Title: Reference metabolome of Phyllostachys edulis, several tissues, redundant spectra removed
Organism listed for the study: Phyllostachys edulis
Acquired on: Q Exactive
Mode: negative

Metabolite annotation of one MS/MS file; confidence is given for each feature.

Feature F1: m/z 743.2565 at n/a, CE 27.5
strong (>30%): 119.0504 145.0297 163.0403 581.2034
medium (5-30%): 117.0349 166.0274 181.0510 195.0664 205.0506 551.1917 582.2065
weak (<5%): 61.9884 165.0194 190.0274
Likely formula C37H44O16 ([M-H]-, ion C37H43O16-).
Peak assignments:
117.0349 = C8H5O-
119.0504 = C8H7O-
145.0297 = C9H5O2-
163.0403 = C9H7O3-
165.0194 = C8H5O4-
181.0510 = C9H9O4-
195.0664 = C10H11O4-
205.0506 = C11H9O4-
551.1917 = C30H31O10-
581.2034 = C31H33O11-

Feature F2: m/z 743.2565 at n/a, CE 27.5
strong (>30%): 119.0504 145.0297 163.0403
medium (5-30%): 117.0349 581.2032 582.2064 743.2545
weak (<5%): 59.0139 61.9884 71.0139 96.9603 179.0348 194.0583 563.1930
Likely formula C37H44O16 ([M-H]-, ion C37H43O16-).
Peak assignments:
59.0139 = C2H3O2-
71.0139 = C3H3O2-
117.0349 = C8H5O-
119.0504 = C8H7O-
145.0297 = C9H5O2-
163.0403 = C9H7O3-
179.0348 = C9H7O4-
563.1930 = C31H31O10-
581.2032 = C31H33O11-
743.2545 = C37H43O16- (precursor)

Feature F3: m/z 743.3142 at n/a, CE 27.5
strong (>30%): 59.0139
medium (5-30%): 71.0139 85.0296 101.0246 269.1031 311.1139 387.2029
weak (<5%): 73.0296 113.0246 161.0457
Ion formula probably C35H51O17-.
Peak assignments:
59.0139 = C2H3O2-
71.0139 = C3H3O2-
73.0296 = C3H5O2-
85.0296 = C4H5O2-
101.0246 = C4H5O3-
113.0246 = C5H5O3-
161.0457 = C6H9O5-
269.1031 = C13H17O6-
311.1139 = C15H19O7-
387.2029 = C19H31O8-

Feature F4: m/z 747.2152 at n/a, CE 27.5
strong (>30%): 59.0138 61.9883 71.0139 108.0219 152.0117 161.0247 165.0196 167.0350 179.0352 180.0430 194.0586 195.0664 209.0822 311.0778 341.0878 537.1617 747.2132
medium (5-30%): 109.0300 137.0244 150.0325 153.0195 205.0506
Ion formula probably C35H39O18-.
Peak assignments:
59.0138 = C2H3O2-
71.0139 = C3H3O2-
108.0219 = C6H4O2-•
109.0300 = C6H5O2-
137.0244 = C7H5O3-
150.0325 = C8H6O3-•
152.0117 = C7H4O4-•
153.0195 = C7H5O4-
161.0247 = C9H5O3-
165.0196 = C8H5O4-
167.0350 = C8H7O4-
179.0352 = C9H7O4-
180.0430 = C9H8O4-•
194.0586 = C10H10O4-•
195.0664 = C10H11O4-
205.0506 = C11H9O4-
209.0822 = C11H13O4-
311.0778 = C14H15O8-
341.0878 = C15H17O9-
537.1617 = C25H29O13-
747.2132 = C35H39O18- (precursor)

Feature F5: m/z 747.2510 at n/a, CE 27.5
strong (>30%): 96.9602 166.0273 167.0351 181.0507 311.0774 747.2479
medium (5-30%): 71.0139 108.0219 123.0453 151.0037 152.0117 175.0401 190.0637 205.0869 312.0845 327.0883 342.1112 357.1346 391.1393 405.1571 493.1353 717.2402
Likely formula C36H44O17 ([M-H]-, ion C36H43O17-).
Peak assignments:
71.0139 = C3H3O2-
108.0219 = C6H4O2-•
123.0453 = C7H7O2-
152.0117 = C7H4O4-•
166.0273 = C8H6O4-•
167.0351 = C8H7O4-
175.0401 = C10H7O3-
181.0507 = C9H9O4-
190.0637 = C11H10O3-•
205.0869 = C12H13O3-
311.0774 = C14H15O8-
327.0883 = C18H15O6-
342.1112 = C19H18O6-•
357.1346 = C20H21O6-
405.1571 = C21H25O8-
493.1353 = C23H25O12-
717.2402 = C35H41O16- (CH2O lost)
747.2479 = C36H43O17- (precursor)

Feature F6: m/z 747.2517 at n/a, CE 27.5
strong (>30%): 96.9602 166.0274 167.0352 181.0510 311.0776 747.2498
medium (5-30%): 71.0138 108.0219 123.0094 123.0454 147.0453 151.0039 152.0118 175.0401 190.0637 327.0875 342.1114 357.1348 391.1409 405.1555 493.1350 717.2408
Likely formula C36H44O17 ([M-H]-, ion C36H43O17-).
Peak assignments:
71.0138 = C3H3O2-
108.0219 = C6H4O2-•
123.0454 = C7H7O2-
147.0453 = C9H7O2-
152.0118 = C7H4O4-•
166.0274 = C8H6O4-•
167.0352 = C8H7O4-
175.0401 = C10H7O3-
181.0510 = C9H9O4-
190.0637 = C11H10O3-•
311.0776 = C14H15O8-
327.0875 = C18H15O6-
342.1114 = C19H18O6-•
357.1348 = C20H21O6-
391.1409 = C20H23O8-
405.1555 = C21H25O8-
493.1350 = C23H25O12-
717.2408 = C35H41O16- (CH2O lost)
747.2498 = C36H43O17- (precursor)

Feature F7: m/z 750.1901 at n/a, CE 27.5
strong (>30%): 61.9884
Not annotated.

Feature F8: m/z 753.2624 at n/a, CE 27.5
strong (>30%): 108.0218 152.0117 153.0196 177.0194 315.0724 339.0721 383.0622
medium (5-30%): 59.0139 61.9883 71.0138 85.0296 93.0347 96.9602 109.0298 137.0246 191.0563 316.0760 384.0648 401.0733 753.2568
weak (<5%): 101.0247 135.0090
Ion formula probably C35H45O18-.
Peak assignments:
59.0139 = C2H3O2-
71.0138 = C3H3O2-
85.0296 = C4H5O2-
93.0347 = C6H5O-
101.0247 = C4H5O3-
108.0218 = C6H4O2-•
109.0298 = C6H5O2-
137.0246 = C7H5O3-
152.0117 = C7H4O4-•
153.0196 = C7H5O4-
177.0194 = C9H5O4-
191.0563 = C7H11O6-
315.0724 = C13H15O9-
339.0721 = C15H15O9-
383.0622 = C16H15O11-
401.0733 = C16H17O12-
753.2568 = C35H45O18- (precursor)

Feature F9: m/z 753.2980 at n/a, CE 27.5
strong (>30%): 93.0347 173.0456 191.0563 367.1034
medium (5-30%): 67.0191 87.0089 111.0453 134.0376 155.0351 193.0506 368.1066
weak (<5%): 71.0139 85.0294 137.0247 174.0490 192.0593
Ion formula probably C36H49O17-.
Peak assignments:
67.0191 = C4H3O-
71.0139 = C3H3O2-
85.0294 = C4H5O2-
87.0089 = C3H3O3-
93.0347 = C6H5O-
111.0453 = C6H7O2-
134.0376 = C8H6O2-•
137.0247 = C7H5O3-
155.0351 = C7H7O4-
173.0456 = C7H9O5-
191.0563 = C7H11O6-
193.0506 = C10H9O4-
367.1034 = C17H19O9-

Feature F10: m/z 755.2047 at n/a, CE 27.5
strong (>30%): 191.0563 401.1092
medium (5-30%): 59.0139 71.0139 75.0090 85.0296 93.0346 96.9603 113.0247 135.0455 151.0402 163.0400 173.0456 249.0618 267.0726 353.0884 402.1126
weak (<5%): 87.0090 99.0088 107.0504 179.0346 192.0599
Likely formula C33H40O20 ([M-H]-, ion C33H39O20-).
Peak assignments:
59.0139 = C2H3O2-
71.0139 = C3H3O2-
75.0090 = C2H3O3-
85.0296 = C4H5O2-
87.0090 = C3H3O3-
93.0346 = C6H5O-
99.0088 = C4H3O3-
107.0504 = C7H7O-
113.0247 = C5H5O3-
135.0455 = C8H7O2-
151.0402 = C8H7O3-
163.0400 = C9H7O3-
173.0456 = C7H9O5-
179.0346 = C9H7O4-
191.0563 = C7H11O6-
249.0618 = C9H13O8-
267.0726 = C9H15O9-
353.0884 = C16H17O9-
401.1092 = C17H21O11-

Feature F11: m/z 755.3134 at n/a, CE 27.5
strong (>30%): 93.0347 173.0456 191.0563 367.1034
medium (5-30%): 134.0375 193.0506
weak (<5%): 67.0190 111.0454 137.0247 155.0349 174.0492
Formula only (level 4): C36H52O17, [M-H]-.
Peak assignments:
67.0190 = C4H3O-
93.0347 = C6H5O-
111.0454 = C6H7O2-
134.0375 = C8H6O2-•
137.0247 = C7H5O3-
155.0349 = C7H7O4-
173.0456 = C7H9O5-
191.0563 = C7H11O6-
193.0506 = C10H9O4-
367.1034 = C17H19O9-

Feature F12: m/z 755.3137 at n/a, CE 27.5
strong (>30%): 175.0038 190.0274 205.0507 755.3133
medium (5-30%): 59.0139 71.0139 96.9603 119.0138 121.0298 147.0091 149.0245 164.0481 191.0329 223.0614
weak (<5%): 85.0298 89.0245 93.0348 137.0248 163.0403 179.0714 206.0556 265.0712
Likely formula C36H52O17 ([M-H]-, ion C36H51O17-).
Peak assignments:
59.0139 = C2H3O2-
71.0139 = C3H3O2-
85.0298 = C4H5O2-
89.0245 = C3H5O3-
93.0348 = C6H5O-
121.0298 = C7H5O2-
137.0248 = C7H5O3-
149.0245 = C8H5O3-
163.0403 = C9H7O3-
164.0481 = C9H8O3-•
179.0714 = C10H11O3-
190.0274 = C10H6O4-•
205.0507 = C11H9O4-
223.0614 = C11H11O5-
755.3133 = C36H51O17- (precursor)

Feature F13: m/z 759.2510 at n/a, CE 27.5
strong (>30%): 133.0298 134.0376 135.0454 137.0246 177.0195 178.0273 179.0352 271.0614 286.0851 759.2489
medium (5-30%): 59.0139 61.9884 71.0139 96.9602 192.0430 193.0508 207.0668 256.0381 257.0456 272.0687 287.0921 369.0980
The ion is C37H43O17-.
Peak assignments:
59.0139 = C2H3O2-
71.0139 = C3H3O2-
133.0298 = C8H5O2-
134.0376 = C8H6O2-•
135.0454 = C8H7O2-
137.0246 = C7H5O3-
177.0195 = C9H5O4-
178.0273 = C9H6O4-•
179.0352 = C9H7O4-
192.0430 = C10H8O4-•
193.0508 = C10H9O4-
207.0668 = C11H11O4-
256.0381 = C14H8O5-•
257.0456 = C14H9O5-
271.0614 = C15H11O5-
272.0687 = C15H12O5-•
286.0851 = C16H14O5-•
287.0921 = C16H15O5-
369.0980 = C20H17O7-
759.2489 = C37H43O17- (precursor)

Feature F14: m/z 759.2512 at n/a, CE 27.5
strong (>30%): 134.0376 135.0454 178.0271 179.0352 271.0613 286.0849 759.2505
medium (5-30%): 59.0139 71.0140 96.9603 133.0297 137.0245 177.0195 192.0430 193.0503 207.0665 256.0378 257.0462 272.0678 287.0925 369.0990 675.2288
Likely formula C37H44O17 ([M-H]-, ion C37H43O17-).
Peak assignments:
59.0139 = C2H3O2-
71.0140 = C3H3O2-
133.0297 = C8H5O2-
134.0376 = C8H6O2-•
135.0454 = C8H7O2-
137.0245 = C7H5O3-
177.0195 = C9H5O4-
178.0271 = C9H6O4-•
179.0352 = C9H7O4-
192.0430 = C10H8O4-•
193.0503 = C10H9O4-
207.0665 = C11H11O4-
256.0378 = C14H8O5-•
257.0462 = C14H9O5-
271.0613 = C15H11O5-
286.0849 = C16H14O5-•
287.0925 = C16H15O5-
369.0990 = C20H17O7-
675.2288 = C33H39O15- (C4H4O2 lost)
759.2505 = C37H43O17- (precursor)

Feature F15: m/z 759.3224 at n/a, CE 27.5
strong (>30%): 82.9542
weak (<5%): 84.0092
No confident match or formula.

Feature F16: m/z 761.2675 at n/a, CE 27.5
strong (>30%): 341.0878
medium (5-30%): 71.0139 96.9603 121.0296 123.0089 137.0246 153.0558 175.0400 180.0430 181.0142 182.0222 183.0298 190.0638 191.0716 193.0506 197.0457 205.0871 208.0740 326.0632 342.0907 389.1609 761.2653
Likely formula C37H46O17 ([M-H]-, ion C37H45O17-). Class: Lignan glycosides.
Peak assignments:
71.0139 = C3H3O2-
121.0296 = C7H5O2-
137.0246 = C7H5O3-
153.0558 = C8H9O3-
175.0400 = C10H7O3-
181.0142 = C8H5O5-
183.0298 = C8H7O5-
190.0638 = C11H10O3-•
191.0716 = C11H11O3-
193.0506 = C10H9O4-
197.0457 = C9H9O5-
205.0871 = C12H13O3-
341.0878 = C15H17O9-
389.1609 = C21H25O7-
761.2653 = C37H45O17- (precursor)

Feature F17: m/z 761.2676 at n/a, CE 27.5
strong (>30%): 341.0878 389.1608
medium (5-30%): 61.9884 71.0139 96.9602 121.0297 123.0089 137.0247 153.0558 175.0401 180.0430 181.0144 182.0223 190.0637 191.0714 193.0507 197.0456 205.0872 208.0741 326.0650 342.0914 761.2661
Likely formula C37H46O17 ([M-H]-, ion C37H45O17-).
Peak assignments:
71.0139 = C3H3O2-
121.0297 = C7H5O2-
137.0247 = C7H5O3-
153.0558 = C8H9O3-
175.0401 = C10H7O3-
181.0144 = C8H5O5-
190.0637 = C11H10O3-•
191.0714 = C11H11O3-
193.0507 = C10H9O4-
197.0456 = C9H9O5-
205.0872 = C12H13O3-
341.0878 = C15H17O9-
389.1608 = C21H25O7-
761.2661 = C37H45O17- (precursor)

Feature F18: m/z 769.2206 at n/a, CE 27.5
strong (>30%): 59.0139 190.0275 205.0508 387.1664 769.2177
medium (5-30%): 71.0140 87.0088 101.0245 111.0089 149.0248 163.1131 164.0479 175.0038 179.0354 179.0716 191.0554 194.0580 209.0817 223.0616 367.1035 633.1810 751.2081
Likely formula C34H42O20 ([M-H]-, ion C34H41O20-).
Peak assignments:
59.0139 = C2H3O2-
71.0140 = C3H3O2-
87.0088 = C3H3O3-
101.0245 = C4H5O3-
111.0089 = C5H3O3-
149.0248 = C8H5O3-
163.1131 = C11H15O-
164.0479 = C9H8O3-•
179.0354 = C9H7O4-
179.0716 = C10H11O3-
190.0275 = C10H6O4-•
194.0580 = C10H10O4-•
205.0508 = C11H9O4-
209.0817 = C11H13O4-
223.0616 = C11H11O5-
367.1035 = C17H19O9-
387.1664 = C18H27O9-
769.2177 = C34H41O20- (precursor)

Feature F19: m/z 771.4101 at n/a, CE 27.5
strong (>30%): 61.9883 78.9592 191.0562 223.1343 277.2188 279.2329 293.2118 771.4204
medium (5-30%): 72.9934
Not annotated.

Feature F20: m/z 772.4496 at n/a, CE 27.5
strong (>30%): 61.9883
Not annotated.

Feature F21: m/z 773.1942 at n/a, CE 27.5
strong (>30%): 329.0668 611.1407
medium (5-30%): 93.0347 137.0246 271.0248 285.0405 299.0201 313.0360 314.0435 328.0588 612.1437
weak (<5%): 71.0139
Likely formula C36H38O19 ([M-H]-, ion C36H37O19-).
Peak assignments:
71.0139 = C3H3O2-
93.0347 = C6H5O-
137.0246 = C7H5O3-
285.0405 = C15H9O6-
313.0360 = C16H9O7-
314.0435 = C16H10O7-•
329.0668 = C17H13O7-
611.1407 = C30H27O14-

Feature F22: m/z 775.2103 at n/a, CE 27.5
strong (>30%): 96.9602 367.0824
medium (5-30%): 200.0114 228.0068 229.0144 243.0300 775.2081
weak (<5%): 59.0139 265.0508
Unknown.

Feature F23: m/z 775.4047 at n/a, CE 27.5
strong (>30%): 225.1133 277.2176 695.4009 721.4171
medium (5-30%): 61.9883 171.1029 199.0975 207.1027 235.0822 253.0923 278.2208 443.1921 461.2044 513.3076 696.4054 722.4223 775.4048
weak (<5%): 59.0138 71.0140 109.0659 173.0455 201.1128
Unknown.

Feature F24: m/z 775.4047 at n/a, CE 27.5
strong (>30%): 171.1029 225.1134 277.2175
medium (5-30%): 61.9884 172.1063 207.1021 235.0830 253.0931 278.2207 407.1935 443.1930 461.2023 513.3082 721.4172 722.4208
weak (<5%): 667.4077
Unassigned.

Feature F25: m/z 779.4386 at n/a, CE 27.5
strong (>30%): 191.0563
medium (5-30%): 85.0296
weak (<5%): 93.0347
No annotation.
